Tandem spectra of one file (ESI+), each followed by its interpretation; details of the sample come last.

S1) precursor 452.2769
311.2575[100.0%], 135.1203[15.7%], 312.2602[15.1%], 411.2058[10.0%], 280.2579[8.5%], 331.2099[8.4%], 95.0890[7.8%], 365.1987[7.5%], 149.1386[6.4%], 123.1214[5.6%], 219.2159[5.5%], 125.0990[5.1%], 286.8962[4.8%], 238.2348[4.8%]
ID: Fragments are those of a lysophosphatidylethanolamine. Mass fits LPE 16:1, C21H42NO7P, as [M+H]+. tR 331 s.

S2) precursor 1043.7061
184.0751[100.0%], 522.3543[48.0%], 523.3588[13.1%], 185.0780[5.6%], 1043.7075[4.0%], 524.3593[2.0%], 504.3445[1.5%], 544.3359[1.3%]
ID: Ion formula C52H105N2O14P2+; adduct and structure open. Class: Glycerophospholipids. tR 365 s.

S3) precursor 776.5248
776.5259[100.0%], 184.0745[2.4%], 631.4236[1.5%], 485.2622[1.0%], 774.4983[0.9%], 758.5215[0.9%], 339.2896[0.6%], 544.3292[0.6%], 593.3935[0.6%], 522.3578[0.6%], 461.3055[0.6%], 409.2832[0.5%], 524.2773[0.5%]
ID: Level 3: PC 36:7 | C44H74NO8P | [M+H]+. tR 366 s.

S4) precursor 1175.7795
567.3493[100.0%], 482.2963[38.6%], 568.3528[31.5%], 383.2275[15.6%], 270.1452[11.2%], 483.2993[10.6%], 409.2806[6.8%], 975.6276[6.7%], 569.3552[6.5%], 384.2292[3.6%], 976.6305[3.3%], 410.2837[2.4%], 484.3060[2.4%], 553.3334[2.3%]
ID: Level 3: related to the [M+H]+ ion of Trichodermide D, CCC(C)C(NC(=O)C(CCC(N)=O)NC(=O)C(C)(C)NC(C)=O)C(=O)NC(C(=O)NC(C)(C)C(=O)N1CCCC1C(=O)NC(C(=O)NC(CC(C)C)C(=O)NC(C)(C)C(=O)N1CCCC1C(=O)NC(CO)C(C)C)C(C)CC)C(C)C, with +CH2 (+14.0157 Da). Ion C58H103N12O13+, neutral C58H102N12O13. Reads as one more CH2 (methylated form or homolog). tR 370 s.

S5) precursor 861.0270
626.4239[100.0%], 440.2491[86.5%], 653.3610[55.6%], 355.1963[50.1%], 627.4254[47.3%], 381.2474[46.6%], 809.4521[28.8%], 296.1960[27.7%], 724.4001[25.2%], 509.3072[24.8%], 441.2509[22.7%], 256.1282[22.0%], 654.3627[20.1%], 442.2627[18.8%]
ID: No confident match or formula. tR 382 s.

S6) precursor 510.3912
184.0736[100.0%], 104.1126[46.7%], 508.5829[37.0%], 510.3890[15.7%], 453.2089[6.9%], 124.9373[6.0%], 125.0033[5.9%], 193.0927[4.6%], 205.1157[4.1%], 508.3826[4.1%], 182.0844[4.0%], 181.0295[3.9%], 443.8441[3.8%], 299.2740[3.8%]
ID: Likely formula C26H56NO6P ([M+H]+, ion C26H57NO6P+). Class: Glycerophospholipids. tR 405 s.
Possible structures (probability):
- CCCCCCCCCCCCCCCCCOCC(COP(=O)([O-])OCC[N+](C)(C)C)OC as [M+H]+ 0.04
- 1-O-Hexadecyl-2-O-ethyl-glycero-3-phosphocholine, CCCCCCCCCCCCCCCCOCC(COP(=O)(O)OCC[N+](C)(C)C)OCC as [M+H]+ 0.04
- CCCCCCCCCCCCCCCCCCC(OP(=O)(O)OCC[N+](C)(C)C)C(O)CO as [M+H]+ 0.04
- something else 0.88

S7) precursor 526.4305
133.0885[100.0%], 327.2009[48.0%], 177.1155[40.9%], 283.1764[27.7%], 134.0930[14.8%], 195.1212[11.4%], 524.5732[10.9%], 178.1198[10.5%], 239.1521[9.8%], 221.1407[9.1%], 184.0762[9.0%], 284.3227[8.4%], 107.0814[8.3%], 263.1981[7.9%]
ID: Ion formula C27H60NO8+; adduct and structure open. tR 420 s.

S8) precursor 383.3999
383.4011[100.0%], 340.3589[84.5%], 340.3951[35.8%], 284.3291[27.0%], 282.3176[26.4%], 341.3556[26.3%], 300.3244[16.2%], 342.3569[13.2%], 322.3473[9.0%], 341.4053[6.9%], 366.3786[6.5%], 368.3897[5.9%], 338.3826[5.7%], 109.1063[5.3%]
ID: Ion formula C24H51N2O+; adduct and structure open. tR 568 s.
Possible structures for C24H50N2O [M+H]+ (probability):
- CCCCCCCCCCCCCCCCCCNCCCCNC(C)=O 0.14
- something else 0.86

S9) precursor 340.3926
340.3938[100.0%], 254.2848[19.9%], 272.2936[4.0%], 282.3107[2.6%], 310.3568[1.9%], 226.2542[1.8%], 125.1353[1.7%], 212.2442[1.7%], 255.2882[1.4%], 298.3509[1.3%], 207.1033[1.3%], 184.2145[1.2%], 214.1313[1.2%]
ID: Ion formula C23H50N+; adduct and structure open. Class: Organonitrogen compounds. tR 631 s.

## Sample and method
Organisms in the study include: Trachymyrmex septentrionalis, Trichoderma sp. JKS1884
MS platform: maXis
This injection: time: day 2; treatment: untreated (dry); material: ants; extract: dichloromethane:methanol 2:1
Data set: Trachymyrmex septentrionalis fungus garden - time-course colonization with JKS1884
